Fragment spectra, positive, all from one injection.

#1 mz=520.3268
95.0860; 8 [C7H11+] / 109.1017; 9 [C8H13+] / 119.0856; 10 [C9H11+]
121.1012; 9 / 123.1170; 11 [C9H15+] / 128.0707; 8
135.1172; 8 [C10H15+] / 255.2103; 15 [C19H27+] / 269.2262; 8 [C20H29+]
315.2317; 100 [C21H31O2+]
Best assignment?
Tentative composition C29H46NO7+. Estimated probability 0.88. RT = 10.8 min

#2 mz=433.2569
81.0706; 9 [C6H9+] / 107.0860; 13 [C8H11+] / 109.1017; 10 [C8H13+]
119.0865; 9 [C9H11+] / 121.1017; 11 / 123.1172; 9 [C9H15+]
133.1015; 10 / 145.1017; 9 / 159.1171; 9
433.2567; 100 [C25H37O6+ precursor]
Identity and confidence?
The ion is C25H37O6+. Estimated probability 0.98. RT = 10.6 min

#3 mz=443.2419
81.0704; 62 [C6H9+] / 93.0704; 74 [C7H9+] / 95.0861; 87 [C7H11+]
107.0859; 100 [C8H11+] / 119.0856; 65 [C9H11+] / 121.1013; 80
133.1013; 63 / 159.1174; 68 / 161.0959; 62 [C11H13O+]
175.1117; 66 [C12H15O+]
What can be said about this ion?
The ion is C26H35O6+. Estimated probability 0.99. RT = 9.5 min

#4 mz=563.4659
81.0705; 5 [C6H9+] / 133.1014; 7 / 153.0547; 11 [C8H9O3+]
181.0499; 9 [C9H9O4+] / 191.1070; 10 [C12H15O2+] / 209.1172; 100 [C12H17O3+]
219.1012; 4 [C13H15O3+] / 237.1119; 84 [C13H17O4+] / 293.1745; 9 [C17H25O4+]
507.4072; 4 [C31H55O5+ (loss of C4H8)]
Which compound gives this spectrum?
C35H63O5+; most likely C35H62O5 as [M+H]+. No structure assigned. Estimated probability 0.96. RT = 11.7 min

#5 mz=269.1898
95.0860; 10 [C7H11+ (loss of C12H14O)] / 119.0855; 4 [C9H11+ (loss of C10H14O)] / 121.1011; 5
133.1011; 4 / 145.1013; 4 / 171.0804; 10 [C12H11O+ (loss of C7H14)]
175.1117; 6 [C12H15O+ (loss of C7H10)] / 213.1273; 23 [C15H17O+ (loss of C4H8)] / 227.1435; 13 [C16H19O+ (loss of C3H6)]
269.1896; 100 [C19H25O+ precursor]
Which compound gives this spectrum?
The ion is C19H25O+. Estimated probability 1.00. RT = 10.8 min

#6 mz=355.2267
81.0705; 18 [C6H9+] / 107.0860; 21 [C8H11+] / 109.1015; 18 [C8H13+]
133.1011; 25 / 235.1483; 18 [C18H19+ (loss of C5H12O3)] / 291.2104; 66 [C22H27+ (loss of CH2O2 + H2O)]
309.2211; 100 [C22H29O+ (loss of CH2O2)] / 323.2008; 27 [C22H27O2+ (loss of CH4O)] / 337.2155; 23 [C23H29O2+ (loss of H2O)]
355.2269; 51 [C23H31O3+ precursor]
What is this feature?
The ion is C23H31O3+. Estimated probability 1.00. RT = 10.7 min

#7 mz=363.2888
95.0859; 7 [C7H11+] / 107.0860; 7 [C8H11+] / 119.0857; 7 [C9H11+]
121.1013; 7 / 133.1016; 8 / 135.1169; 6 [C10H15+]
161.1325; 5 [C12H17+] / 191.1429; 7 [C13H19O+ (loss of C10H20O2)] / 303.2681; 25 [C21H35O+ (loss of C2H4O2)]
331.2628; 100 [C22H35O2+ (loss of CH4O)]
Best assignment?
The ion is C23H39O3+. Estimated probability 1.00. RT = 11.3 min

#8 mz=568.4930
81.0704; 7 [C6H9+] / 90.0554; 100 [C3H8NO2+] / 95.0860; 8 [C7H11+]
97.1015; 8 [C7H13+] / 121.1012; 8 / 135.1166; 5 [C10H15+]
237.2211; 12 [C16H29O+] / 266.2477; 6 [C17H32NO+] / 326.2686; 35 [C19H36NO3+]
344.2797; 12 [C19H38NO4+]
Annotation?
The ion is C34H66NO5+. Estimated probability 1.00. RT = 11.3 min

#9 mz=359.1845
81.0706; 25 [C6H9+] / 95.0861; 30 [C7H11+] / 107.0861; 25 [C8H11+]
109.1017; 24 [C8H13+] / 121.1013; 28 / 299.1648; 34 [C19H23O3+ (loss of C2H4O2)]
327.1647; 26 / 327.1923; 29 / 341.1769; 25
359.1838; 100 [C21H27O5+ precursor]
What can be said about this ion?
The ion is C21H27O5+. Estimated probability 1.00. RT = 9.9 min

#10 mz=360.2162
107.0858; 10 [C8H11+] / 111.0443; 11 [C6H7O2+] / 131.0856; 21 [C10H11+]
139.0753; 29 [C8H11O2+] / 145.1012; 22 / 153.0912; 12 [C9H13O2+]
185.1327; 10 [C14H17+ (loss of C7H13NO4)] / 283.1690; 100 [C19H23O2+ (loss of C2H7NO2)] / 311.1640; 15 [C20H23O3+ (loss of CH7NO)]
329.1747; 30 [C20H25O4+ (loss of CH5N)]
Best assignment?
The ion is C21H30NO4+. Estimated probability 0.94. RT = 10.3 min

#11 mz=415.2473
81.0705; 24 [C6H9+] / 93.0702; 25 [C7H9+] / 107.0857; 35 [C8H11+]
109.1016; 31 [C8H13+] / 119.0855; 71 [C9H11+] / 121.1013; 24
133.1011; 35 / 145.1011; 30 / 397.2418; 38
415.2486; 100 [C25H35O5+ precursor]
What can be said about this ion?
The ion is C25H35O5+. Estimated probability 0.99. RT = 10.0 min

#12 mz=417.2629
95.0860; 98 [C7H11+] / 107.0860; 75 [C8H11+] / 119.0859; 79 [C9H11+]
121.1013; 68 / 133.1013; 79 / 135.0807; 79
145.1016; 71 / 147.1169; 80 [C11H15+] / 399.2526; 76 [C25H35O4+ (loss of H2O)]
417.2643; 100 [C25H37O5+ precursor]
What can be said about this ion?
The ion is C25H37O5+. Estimated probability 0.98. RT = 10.3 min

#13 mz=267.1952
81.0705; 8 [C6H9+ (loss of C10H18O3)] / 93.0703; 12 [C7H9+ (loss of C9H18O3)] / 95.0859; 8 [C7H11+ (loss of C9H16O3)]
107.0858; 6 [C8H11+ (loss of C8H16O3)] / 109.0651; 14 [C7H9O+ (loss of C9H18O2)] / 133.1012; 8
163.1481; 6 [C12H19+ (loss of C4H8O3)] / 189.1638; 12 [C14H21+ (loss of C2H6O3)] / 207.1744; 14 [C14H23O+ (loss of C2H4O2)]
235.1692; 100 [C15H23O2+ (loss of CH4O)]
Best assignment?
The ion is C16H27O3+. Estimated probability 1.00. RT = 10.0 min

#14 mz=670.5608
81.0704; 51 [C6H9+] / 83.0861; 20 [C6H11+] / 95.0860; 52 [C7H11+]
109.1014; 33 [C8H13+] / 121.1012; 18 / 135.1169; 18 [C10H15+]
337.2733; 100 [C21H37O3+] / 339.2892; 18 [C21H39O3+] / 599.5035; 72 [C39H67O4+ (loss of H9NO3)]
617.5134; 48 [C39H69O5+ (loss of 2 H2O + NH3)]
What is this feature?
Lipid: DGTS 29:0 (C39H75NO7, [M+H]+). RT = 11.8 min

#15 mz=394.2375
93.0704; 19 [C7H9+] / 107.0861; 12 [C8H11+] / 149.1326; 13 [C11H17+]
200.0706; 100 [C12H10NO2+ (loss of C13H22O)] / 214.0860; 21 [C13H12NO2+ (loss of C12H20O)] / 228.1019; 31 [C14H14NO2+ (loss of C11H18O)]
240.1015; 12 [C15H14NO2+ (loss of C10H18O)] / 266.1177; 12 [C17H16NO2+ (loss of C8H16O)] / 376.2267; 63 [C25H30NO2+ (loss of H2O)]
394.2373; 62 [C25H32NO3+ precursor]
Best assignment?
The ion is C25H32NO3+. Estimated probability 1.00. RT = 9.0 min

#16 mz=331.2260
95.0860; 22 [C7H11+] / 119.0856; 30 [C9H11+] / 133.1017; 24
145.1014; 20 / 204.9996; 21 / 271.2056; 48 [C19H27O+ (loss of C2H4O2)]
287.1788; 23 / 299.2007; 58 [C20H27O2+ (loss of CH4O)] / 313.2162; 21 [C21H29O2+ (loss of H2O)]
331.2270; 100 [C21H31O3+ precursor]
Best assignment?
The ion is C21H31O3+. Estimated probability 1.00. RT = 10.7 min

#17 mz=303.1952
119.0860; 31 [C9H11+ (loss of C10H16O3)] / 159.1166; 36 / 201.1647; 35 [C15H21+ (loss of C4H6O3)]
203.1433; 47 [C14H19O+ (loss of C5H8O2)] / 229.1582; 42 [C16H21O+ (loss of C3H6O2)] / 243.1745; 33 [C17H23O+ (loss of C2H4O2)]
257.1895; 34 [C18H25O+ (loss of CH2O2)] / 271.1695; 43 [C18H23O2+ (loss of CH4O)] / 285.1852; 55 [C19H25O2+ (loss of H2O)]
303.1956; 100 [C19H27O3+ precursor]
What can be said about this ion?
The ion is C19H27O3+. Estimated probability 0.99. RT = 10.4 min

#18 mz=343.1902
95.0861; 27 [C7H11+] / 109.1016; 23 [C8H13+] / 121.1014; 23
145.1019; 30 / 283.1693; 69 [C19H23O2+ (loss of C2H4O2)] / 311.1645; 39 [C20H23O3+ (loss of CH4O)]
325.1794; 24 [C21H25O3+ (loss of H2O)] / 325.2159; 22 / 329.1742; 57 [C20H25O4+ (loss of CH2)]
343.1893; 100 [C21H27O4+ precursor]
Annotation?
The ion is C21H27O4+. Estimated probability 1.00. RT = 10.2 min

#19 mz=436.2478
105.0703; 100 [C8H9+] / 117.0549; 26 [C5H9O3+] / 147.0804; 4
151.0754; 2 / 209.1330; 3 / 211.0965; 17 [C11H15O4+]
237.1115; 2 / 436.2478; 6 [C27H34NO4+ precursor]
Identity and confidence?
The ion is C27H34NO4+. Estimated probability 0.96. RT = 10.7 min

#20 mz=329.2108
107.0859; 33 [C8H11+] / 119.0859; 26 [C9H11+] / 185.1326; 30 [C14H17+ (loss of C7H12O3)]
199.1115; 25 [C14H15O+ (loss of C7H14O2)] / 203.0024; 35 / 213.1274; 46 [C15H17O+ (loss of C6H12O2)]
255.1377; 43 [C17H19O2+ (loss of C4H10O)] / 269.1902; 46 [C19H25O+ (loss of C2H4O2)] / 297.1854; 37 [C20H25O2+ (loss of CH4O)]
329.2111; 100 [C21H29O3+ precursor]
What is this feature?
The ion is C21H29O3+. Estimated probability 1.00. RT = 10.4 min

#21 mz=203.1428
97.0653; 6 [C6H9O+ (loss of C8H10)] / 119.0857; 14 [C9H11+ (loss of C5H8O)] / 133.1011; 5
145.1009; 6 / 157.1010; 8 [C12H13+ (loss of C2H6O)] / 159.1169; 9
161.0959; 8 [C11H13O+ (loss of C3H6)] / 161.1325; 7 [C12H17+ (loss of C2H2O)] / 185.1324; 12 [C14H17+ (loss of H2O)]
203.1430; 100 [C14H19O+ precursor]
Best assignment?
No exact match. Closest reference: Dihydrojasmonic Acid, CCCCCC1C(=O)CCC1CC(=O)O ([M+H-2H2O]+ 177.1274), shifted by +26.0157 (+C2H2). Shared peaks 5, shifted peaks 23. Ion formula C14H19O+. Likely change: C2H2 more (two carbons and a double bond). The link is tentative. RT = 10.1 min

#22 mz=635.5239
81.0705; 64 [C6H9+] / 83.0861; 28 [C6H11+] / 93.0703; 24 [C7H9+]
95.0859; 61 [C7H11+] / 97.1016; 22 [C7H13+] / 109.1015; 36 [C8H13+]
133.1012; 28 / 337.2732; 100 [C21H37O3+] / 599.5034; 51 [C39H67O4+ (loss of 2 H2O)]
617.5128; 24 [C39H69O5+ (loss of H2O)]
What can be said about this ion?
C39H71O6+; most likely C39H70O6 as [M+H]+. No structure assigned. Estimated probability 0.97. RT = 11.8 min

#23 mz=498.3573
107.0495; 100 [C7H7O+] / 163.1118; 63 [C11H15O+] / 191.1068; 21 [C12H15O2+]
219.1742; 48 [C15H23O+] / 229.0859; 23 [C14H13O3+] / 247.1692; 50 [C16H23O2+]
285.1484; 51 [C18H21O3+] / 341.2113; 12 [C22H29O3+ (loss of C9H19NO)] / 369.2054; 13 [C23H29O4+ (loss of C8H19N)]
425.2687; 7 [C27H37O4+ (loss of C4H11N)]
Best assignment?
The ion is C31H48NO4+. Estimated probability 0.98. RT = 11.4 min

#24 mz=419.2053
81.0705; 12 [C6H9+] / 105.0701; 11 [C8H9+] / 107.0857; 19 [C8H11+]
119.0858; 11 [C9H11+] / 121.1011; 11 / 133.1008; 11
135.0807; 13 / 387.1795; 16 [C22H27O6+ (loss of CH4O)] / 401.1942; 13
419.2071; 100 [C23H31O7+ precursor]
Identity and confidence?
Tentative composition C23H31O7+. Estimated probability 0.86. RT = 8.6 min

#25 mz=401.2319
81.0705; 18 [C6H9+] / 95.0861; 29 [C7H11+] / 107.0860; 26 [C8H11+]
109.1016; 21 [C8H13+] / 121.1014; 23 / 133.1017; 25
149.0960; 19 [C10H13O+] / 173.1332; 18 [C13H17+] / 369.2053; 21 [C23H29O4+ (loss of CH4O)]
401.2351; 100 [C24H33O5+ precursor]
Identity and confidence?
The ion is C24H33O5+. Estimated probability 1.00. RT = 10.2 min

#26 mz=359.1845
95.0859; 11 [C7H11+] / 121.1015; 12 / 145.1016; 12
239.1428; 11 [C17H19O+ (loss of C4H8O4)] / 281.1546; 14 [C19H21O2+ (loss of C2H6O3)] / 299.1643; 16 [C19H23O3+ (loss of C2H4O2)]
327.1591; 17 [C20H23O4+ (loss of CH4O)] / 341.1751; 13 [C21H25O4+ (loss of H2O)] / 341.2102; 15
359.1838; 100 [C21H27O5+ precursor]
Which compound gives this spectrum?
The ion is C21H27O5+. Estimated probability 0.99. RT = 9.4 min

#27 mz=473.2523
95.0861; 88 [C7H11+] / 105.0705; 59 [C8H9+] / 107.0860; 100 [C8H11+]
109.1017; 65 [C8H13+] / 119.0858; 88 [C9H11+] / 121.1012; 68
123.0808; 57 [C8H11O+] / 145.1014; 52 / 147.1168; 56 [C11H15+]
159.1172; 54
What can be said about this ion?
The ion is C27H37O7+. Estimated probability 1.00. RT = 9.5 min

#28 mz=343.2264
95.0861; 11 [C7H11+] / 115.0755; 23 [C6H11O2+] / 185.1322; 14 [C14H17+ (loss of C8H14O3)]
241.1217; 15 [C16H17O2+ (loss of C6H14O)] / 251.1792; 77 [C19H23+ (loss of C3H8O3)] / 269.1902; 18 [C19H25O+ (loss of C3H6O2)]
293.1897; 27 [C21H25O+ (loss of CH6O2)] / 311.2000; 100 [C21H27O2+ (loss of CH4O)] / 325.2160; 39 [C22H29O2+ (loss of H2O)]
343.2265; 89 [C22H31O3+ precursor]
What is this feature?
The ion is C22H31O3+. Estimated probability 1.00. RT = 10.9 min

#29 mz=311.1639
159.1170; 3 / 173.1323; 4 / 201.1272; 4
209.1177; 14 [C12H17O3+ (loss of C8H6)] / 233.1545; 4 / 237.1281; 100 [C17H17O+ (loss of C3H6O2)]
251.1425; 4 / 279.1373; 26 / 296.1406; 3
311.1647; 16 [C20H23O3+ precursor]
Best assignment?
The ion is C20H23O3+. Estimated probability 1.00. RT = 9.6 min

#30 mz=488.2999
109.1016; 9 [C8H13+] / 119.0857; 10 [C9H11+] / 121.1013; 8
123.1169; 10 [C9H15+] / 128.0709; 9 [C6H10NO2+] / 135.1168; 7 [C10H15+]
174.0761; 11 [C7H12NO4+] / 189.1633; 7 [C14H21+] / 315.2316; 100 [C21H31O2+ (loss of C7H11NO4)]
488.3029; 19 [C28H42NO6+ precursor]
What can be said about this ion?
The ion is C28H42NO6+. Estimated probability 0.94. RT = 10.8 min

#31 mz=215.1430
131.0858; 5 [C10H11+ (loss of C5H8O)] / 145.1011; 11 / 159.0804; 9 [C11H11O+ (loss of C4H8)]
159.1168; 4 / 173.0961; 22 [C12H13O+ (loss of C3H6)] / 173.1322; 4 [C13H17+ (loss of C2H2O)]
186.1040; 4 [C13H14O+•] / 187.1116; 6 [C13H15O+ (loss of C2H4)] / 200.1192; 6 [C14H16O+•]
215.1430; 100 [C15H19O+ precursor]
Annotation?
The ion is C15H19O+. Estimated probability 1.00. RT = 10.2 min

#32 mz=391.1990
81.0705; 14 [C6H9+] / 95.0859; 19 [C7H11+] / 107.0860; 14 [C8H11+]
119.0860; 14 [C9H11+] / 135.0802; 15 / 149.0234; 100 [C8H5O3+]
159.1171; 16 / 219.1502; 36 [C13H19N2O+ (loss of C9H9NaO2)] / 241.1314; 94 [C13H18N2NaO+ (loss of C9H10O2)]
359.1850; 19
Annotation?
Methoxyfenozide, COc1cccc(C(=O)NN(C(=O)c2cc(C)cc(C)c2)C(C)(C)C)c1C or a close isomer (C22H28N2O3, [M+Na]+). Estimated probability 0.98. RT = 9.8 min.
Candidates for C22H28N2O3 [M+Na]+, with the chance of each: Methoxyfenozide, COc1cccc(C(=O)NN(C(=O)c2cc(C)cc(C)c2)C(C)(C)C)c1C (40%) | something else (60%)

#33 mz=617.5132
81.0705; 50 [C6H9+] / 83.0861; 22 [C6H11+] / 93.0703; 21 [C7H9+]
95.0860; 50 [C7H11+] / 107.0858; 18 [C8H11+] / 109.1015; 25 [C8H13+]
121.1012; 20 / 135.1169; 18 [C10H15+] / 599.5049; 28 [C39H67O4+ (loss of H2O)]
617.5142; 100 [C39H69O5+ precursor]
Identity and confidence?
Tentative composition C39H69O5+. Estimated probability 0.70. RT = 11.8 min

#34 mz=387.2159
95.0861; 14 [C7H11+] / 107.0861; 13 [C8H11+] / 121.1016; 12
145.1015; 13 / 149.0965; 13 [C10H13O+] / 173.0967; 12 [C12H13O+]
327.1595; 13 [C20H23O4+ (loss of C3H8O)] / 355.1905; 14 [C22H27O4+ (loss of CH4O)] / 369.2053; 13 [C23H29O4+ (loss of H2O)]
387.2153; 100 [C23H31O5+ precursor]
What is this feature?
The ion is C23H31O5+. Estimated probability 0.99. RT = 9.9 min

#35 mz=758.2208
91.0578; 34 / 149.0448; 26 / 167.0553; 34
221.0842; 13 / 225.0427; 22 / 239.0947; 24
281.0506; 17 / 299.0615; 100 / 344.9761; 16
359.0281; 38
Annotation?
Unassigned. RT = 11.6 min

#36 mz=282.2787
81.0705; 34 [C6H9+] / 83.0861; 49 [C6H11+ (loss of C12H25NO)] / 95.0860; 33 [C7H11+ (loss of C11H25NO)]
97.1016; 47 [C7H13+ (loss of C11H23NO)] / 109.1017; 23 [C8H13+ (loss of C10H23NO)] / 135.1169; 36 [C10H15+ (loss of C8H21NO)]
149.1326; 22 [C11H17+ (loss of C7H19NO)] / 247.2422; 40 [C18H31+ (loss of H2O + NH3)] / 265.2527; 36 [C18H33O+ (loss of NH3)]
282.2789; 100 [C18H36NO+ precursor]
What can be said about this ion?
C18H35NO, seen as [M+H]+: FA 18:1 amide. RT = 11.2 min

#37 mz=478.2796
95.0862; 27 [C7H11+] / 114.0550; 22 [C5H8NO2+] / 133.1012; 26
185.1321; 18 [C14H17+] / 189.1636; 58 [C14H21+] / 192.0872; 23 [C7H14NO5+]
227.1795; 100 [C17H23+] / 241.1946; 30 [C18H25+] / 269.1899; 17 [C19H25O+]
287.2004; 22 [C19H27O2+ (loss of C7H13NO5)]
Which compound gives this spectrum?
The ion is C26H40NO7+. Estimated probability 0.98. RT = 10.4 min

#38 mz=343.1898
83.0499; 33 [C5H7O+] / 95.0862; 14 [C7H11+] / 199.1120; 18 [C14H15O+ (loss of C7H12O3)]
227.1076; 16 [C15H15O2+ (loss of C6H12O2)] / 229.1229; 16 [C15H17O2+ (loss of C6H10O2)] / 283.1693; 21 [C19H23O2+ (loss of C2H4O2)]
287.1275; 100 [C17H19O4+ (loss of C4H8)] / 325.1443; 14 / 325.1798; 20 [C21H25O3+ (loss of H2O)]
343.1915; 60 [C21H27O4+ precursor]
What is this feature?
The ion is C21H27O4+. Estimated probability 0.99. RT = 9.0 min

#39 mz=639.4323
83.0497; 16 [C5H7O+] / 86.0969; 24 [C5H12N+] / 100.1125; 100 [C6H14N+]
133.1015; 15 / 181.0259; 37 / 228.1603; 19 [C12H22NO3+]
299.2321; 26 / 327.2266; 21 / 369.1823; 41
611.4370; 36 [C32H59N4O7+ (loss of CO)]
What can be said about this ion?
C33H59N4O8+; most likely C33H58N4O8 as [M+H]+. No structure assigned. Estimated probability 0.95. RT = 10.9 min.
Candidates for C33H58N4O8 [M+H]+, with the chance of each: Sporidesmolide-I, CC(C)CC1N=C(O)C(C(C)C)N=C(O)C(C(C)C)OC(=O)C(CC(C)C)N(C)C(=O)C(C(C)C)N=C(O)C(C(C)C)OC1=O (7%) | CC(C)CC1NC(=O)C(C(C)C)NC(=O)CC(C)COC(=O)C(CC(C)C)N(C)C(=O)C(C(C)C)NC(=O)C(C(C)C)OC1=O (6%) | something else (87%)

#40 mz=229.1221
145.1011; 15 / 155.0852; 7 [C12H11+ (loss of C3H6O2)] / 157.1013; 7 [C12H13+ (loss of C3H4O2)]
168.0934; 6 [C13H12+•] / 173.0961; 13 [C12H13O+ (loss of C3H4O)] / 183.1167; 31 [C14H15+ (loss of CH2O2)]
187.1120; 7 [C13H15O+ (loss of C2H2O)] / 201.1266; 7 / 211.1116; 18 [C15H15O+ (loss of H2O)]
229.1219; 100 [C15H17O2+ precursor]
What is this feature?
The ion is C15H17O2+. Estimated probability 1.00. RT = 9.9 min

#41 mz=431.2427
81.0704; 26 [C6H9+] / 93.0703; 22 [C7H9+] / 95.0860; 28 [C7H11+]
107.0860; 26 [C8H11+] / 109.0652; 23 [C7H9O+] / 121.1011; 32
133.1012; 24 / 159.1175; 24 / 413.2320; 28 [C25H33O5+ (loss of H2O)]
431.2445; 100 [C25H35O6+ precursor]
What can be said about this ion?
The ion is C25H35O6+. Estimated probability 0.99. RT = 9.7 min.
Candidates, with the chance of each: COC1(C)OC2C(C)=CCC3C(C(C)C)=CC(=O)OC3(C)CCC(C)=C3OC(=O)C1C32 as [M+H]+ (19%) | COC1=C(C(C)C)CCC=C(C)C2OC(C)(O)C3C(=O)OC(=C(C)CCC(C)OC1=O)C23 as [M+H-H2O]+ (5%) | something else (76%)

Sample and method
Source given for the study: environmental samples
Acquired on: Q Exactive
Preparation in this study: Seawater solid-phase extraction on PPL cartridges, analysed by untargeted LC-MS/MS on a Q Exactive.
Extract: PPL solid-phase extraction
Material: coastal sea water DOM
Dataset: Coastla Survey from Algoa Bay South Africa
